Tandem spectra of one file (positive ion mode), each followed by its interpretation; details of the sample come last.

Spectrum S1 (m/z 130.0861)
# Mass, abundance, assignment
41.0386, 33, 
56.0496, 117, C3H6N+
75.0236, 30, 
84.0443, 919, C4H6NO+
84.0807, 999, C5H10N+
100.9916, 34, 
130.0861, 236, C6H12NO2+ precursor
Result: Likely formula C6H11NO2 ([M+H]+, ion C6H12NO2+). Class: Carboxylic acids and derivatives. (p = 0.99). Retention time: 19.1 min. Energy setting: 50.
Possible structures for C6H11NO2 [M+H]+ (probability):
Pipecolic acid, O=C(O)C1CCCCN1 (0.35)
none of these (0.65)

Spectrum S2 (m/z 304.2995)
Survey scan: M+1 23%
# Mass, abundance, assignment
58.0650, 361, C3H8N+
91.0542, 999, C7H7+
212.2374, 175, C14H30N+
304.3001, 306, C21H38N+ precursor
Result: Benzododecinium, CCCCCCCCCCCC[N+](C)(C)Cc1ccccc1 or a close isomer (C21H38N, [M]+). Class: Benzene and substituted derivatives. (p = 0.97). Retention time: 19.0 min. Energy setting: 50.
Possible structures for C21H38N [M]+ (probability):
Benzododecinium, CCCCCCCCCCCC[N+](C)(C)Cc1ccccc1 (0.97)
none of these (0.03)

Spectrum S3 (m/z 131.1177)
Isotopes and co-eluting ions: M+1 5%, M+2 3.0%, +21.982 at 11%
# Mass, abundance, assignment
46.0287, 344, CH4NO+
58.0287, 308, C2H4NO+
69.0698, 577, C5H9+
72.0808, 137, C4H10N+
85.0474, 181, 
85.0843, 190, 
86.0964, 999, C5H12N+
93.0853, 130, 
103.0547, 189, 
114.0913, 483, C6H12NO+
131.1181, 400, C6H15N2O+ precursor
Result: Likely formula C6H14N2O ([M+H]+, ion C6H15N2O+). Class: Carboxylic acids and derivatives. (p = 0.97). Retention time: 19.1 min. Energy setting: 50.
Possible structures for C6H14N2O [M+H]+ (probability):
N-(5-aminopentyl)formamide, NCCCCCNC=O (0.45)
none of these (0.55)

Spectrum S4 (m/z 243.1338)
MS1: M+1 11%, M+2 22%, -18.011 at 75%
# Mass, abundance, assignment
70.0653, 271, C4H8N+
84.0443, 193, C4H6NO+
84.0809, 999, C5H10N+
86.0964, 240, C5H12N+
98.0603, 526, C5H8NO+
98.0965, 932, C6H12N+
187.1199, 168, 
191.2404, 147, 
Result: Ion formula C11H19N2O4+; adduct and structure open. (p = 0.99). Retention time: 19.0 min. Energy setting: 50.

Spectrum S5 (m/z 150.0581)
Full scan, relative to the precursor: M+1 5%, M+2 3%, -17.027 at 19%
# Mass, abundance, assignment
44.0276, 46, 
56.0494, 999, C3H6N+
61.0106, 719, C2H5S+
61.9213, 44, 
74.0239, 85, C2H4NO2+
74.0601, 60, C3H8NO+
87.0263, 95, C4H7S+
102.0554, 159, C4H8NO2+
104.0527, 373, C4H10NS+
133.0316, 231, C5H9O2S+
133.8204, 36, 
Result: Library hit: Methionine; C5H11NO2S; [M+H]+; OC(=O)C(N)CCSC. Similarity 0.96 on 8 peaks. Retention time: 19.1 min. Energy setting: 50.

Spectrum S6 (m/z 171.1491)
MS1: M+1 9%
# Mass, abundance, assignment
46.0651, 977, C2H8N+
72.0443, 999, C3H6NO+
72.0807, 549, C4H10N+
88.9498, 621, 
Result: Ion formula C9H19N2O+; adduct and structure open. (p = 0.97). Retention time: 19.0 min. Energy setting: 50.

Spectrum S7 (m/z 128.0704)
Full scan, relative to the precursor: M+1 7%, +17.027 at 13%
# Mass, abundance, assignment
55.0542, 251, C4H7+
70.0652, 206, C4H8N+
82.0650, 999, C5H8N+
86.0599, 108, C4H8NO+
100.0756, 309, C5H10NO+
128.0699, 490, C6H10NO2+ precursor
Result: Likely formula C6H9NO2 ([M+H]+, ion C6H10NO2+). Class: Carboxylic acids and derivatives. (p = 0.79). Retention time: 19.0 min. Energy setting: 50.

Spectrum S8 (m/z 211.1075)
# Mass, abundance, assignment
70.0650, 999, C4H8N+
72.0807, 164, C4H10N+
86.0966, 232, C5H12N+
95.0855, 129, C7H11+
98.0600, 698, C5H8NO+
111.0553, 138, C5H7N2O+
Result: Ion formula C10H15N2O3+; adduct and structure open. (p = 0.99). Retention time: 19.1 min. Energy setting: 50.
Possible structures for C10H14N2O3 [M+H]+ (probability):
Cyclic-Pro-hyp, O=C1C2CC(O)CN2C(=O)C2CCCN12 (0.11)
none of these (0.89)

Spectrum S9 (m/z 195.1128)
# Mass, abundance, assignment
45.0334, 261, C2H5O+
70.0651, 999, C4H8N+
84.0446, 176, C4H6NO+
98.0600, 571, C5H8NO+
195.1129, 469, C10H15N2O2+ precursor
Result: Ion formula C10H15N2O2+; adduct and structure open. (p = 1.00). Retention time: 19.0 min. Energy setting: 50.

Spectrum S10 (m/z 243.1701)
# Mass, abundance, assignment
70.0654, 315, C4H8N+
77.0359, 171, 
78.0914, 207, 
82.9395, 168, 
84.0440, 436, C4H6NO+
84.0811, 989, C5H10N+
86.0964, 430, C5H12N+
98.0599, 441, C5H8NO+
98.0964, 999, C6H12N+
144.1533, 196, 
Result: Ion formula C12H23N2O3+; adduct and structure open. (p = 0.96). Retention time: 19.0 min. Energy setting: 50.

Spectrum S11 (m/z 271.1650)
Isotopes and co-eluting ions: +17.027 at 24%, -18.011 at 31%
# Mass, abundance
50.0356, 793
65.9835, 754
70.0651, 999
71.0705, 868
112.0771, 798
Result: Unknown. Retention time: 19.0 min. Energy setting: 50.

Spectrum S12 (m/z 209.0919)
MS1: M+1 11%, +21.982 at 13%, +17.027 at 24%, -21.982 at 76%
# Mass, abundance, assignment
70.0650, 999, C4H8N+
84.0445, 522, C4H6NO+
181.0990, 287, 
Result: Ion formula C10H13N2O3+; adduct and structure open. Class: Carboxylic acids and derivatives. (p = 1.00). Retention time: 19.0 min. Energy setting: 50.
Possible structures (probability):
1,7-diazatricyclo[7.3.0.03,7]dodecane-2,6,8-trione, O=C1C2CCC(=O)N2C(=O)C2CCCN12 as [M+H]+ (0.21)
Cyclo(Pro-Glu), O=C(O)CCC1NC(=O)C2CCCN2C1=O as [M+H-H2O]+ (0.10)
PyroGlu-Pro, O=C1CCC(C(=O)N2CCCC2C(=O)O)N1 as [M+H-H2O]+ (0.06)
none of these (0.63)

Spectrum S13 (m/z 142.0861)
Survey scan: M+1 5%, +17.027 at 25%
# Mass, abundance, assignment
70.0650, 999, C4H8N+
93.8825, 127, 
96.0810, 426, C6H10N+
142.0862, 676, C7H12NO2+ precursor
Result: Ion formula C7H12NO2+; adduct and structure open. (p = 0.99). Retention time: 19.1 min. Energy setting: 50.

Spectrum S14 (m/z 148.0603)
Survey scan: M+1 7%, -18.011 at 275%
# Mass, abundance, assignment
44.0495, 164, C2H6N+
56.0496, 167, C3H6N+
84.0441, 999, C4H6NO+
102.0551, 209, C4H8NO2+
130.0502, 174, C5H8NO3+
Result: glutamic acid, NC(CCC(=O)O)C(=O)O; C5H9NO4, [M+H]+. No standard was run. Class: Carboxylic acids and derivatives. (p = 0.92). Retention time: 19.0 min. Energy setting: 50.
Possible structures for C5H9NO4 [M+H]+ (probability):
glutamic acid, NC(CCC(=O)O)C(=O)O (0.92)
none of these (0.08)

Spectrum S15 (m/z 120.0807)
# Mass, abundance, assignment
42.0337, 21, C2H4N+
42.9703, 13, 
56.0494, 157, C3H6N+
57.0334, 16, 
72.0807, 12, 
74.0600, 200, 
77.0383, 34, C6H5+
91.0543, 46, C7H7+
93.0697, 99, C7H9+
102.0551, 38, 
103.0541, 494, C8H7+
120.0807, 999, C8H10N+ precursor
Result: Ion formula C8H10N+; adduct and structure open. Possibly formed in the source. (p = 1.00). Retention time: 19.0 min. Energy setting: 50.

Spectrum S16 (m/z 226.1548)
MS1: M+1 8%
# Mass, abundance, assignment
70.0652, 629, C4H8N+
84.0810, 436, C5H10N+
109.1180, 168, 
125.0713, 492, C6H9N2O+
209.1281, 999, C11H17N2O2+
220.0030, 161, 
226.1542, 189, C11H20N3O2+ precursor
Result: Likely formula C11H19N3O2 ([M+H]+, ion C11H20N3O2+). Class: Carboxylic acids and derivatives. (p = 0.80). Retention time: 19.0 min. Energy setting: 50.
Possible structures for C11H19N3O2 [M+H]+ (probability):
NCCCCC1NC(=O)C2CCCN2C1=O (0.30)
none of these (0.70)

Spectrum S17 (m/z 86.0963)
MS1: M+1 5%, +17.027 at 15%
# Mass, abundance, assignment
41.0385, 52, C3H5+
42.0338, 5, 
43.0541, 35, C3H7+
44.0494, 129, C2H6N+
57.0570, 6, 
58.0649, 6, C3H8N+
69.0334, 6, 
69.0699, 74, C5H9+
86.0964, 999, C5H12N+ precursor
Result: Ion formula C5H12N+; adduct and structure open. Possibly formed in the source. (p = 1.00). Retention time: 19.0 min. Energy setting: 50.

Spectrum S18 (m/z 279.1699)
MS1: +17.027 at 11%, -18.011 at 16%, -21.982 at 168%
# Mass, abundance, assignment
70.0651, 999, C4H8N+
86.0966, 676, C5H12N+
87.9342, 448, 
94.8914, 479, 
113.0739, 482, 
120.0808, 791, C8H10N+
Result: Likely formula C15H22N2O3 ([M+H]+, ion C15H23N2O3+). Class: Carboxylic acids and derivatives. (p = 0.94). Retention time: 19.0 min. Energy setting: 50.
Possible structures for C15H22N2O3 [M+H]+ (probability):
H-Leu-Phe-OH, CC(C)CC(N)C(=O)NC(Cc1ccccc1)C(=O)O (0.04)
H-Ile-Phe, CCC(C)C(N)C(=O)NC(Cc1ccccc1)C(=O)O (0.04)
Phenylalanylisoleucine, CCC(C)C(NC(=O)C(N)Cc1ccccc1)C(=O)O (0.04)
H-Phe-Leu-OH, CC(C)CC(NC(=O)C(N)Cc1ccccc1)C(=O)O (0.04)
none of these (0.84)

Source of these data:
Sample origin: Escherichia coli
MS platform: Thermo Orbitrap Exploris 240
Sample: material: culture supernatant; strain: clinical isolate; time: 4 h; dose: 4x MIC
Project: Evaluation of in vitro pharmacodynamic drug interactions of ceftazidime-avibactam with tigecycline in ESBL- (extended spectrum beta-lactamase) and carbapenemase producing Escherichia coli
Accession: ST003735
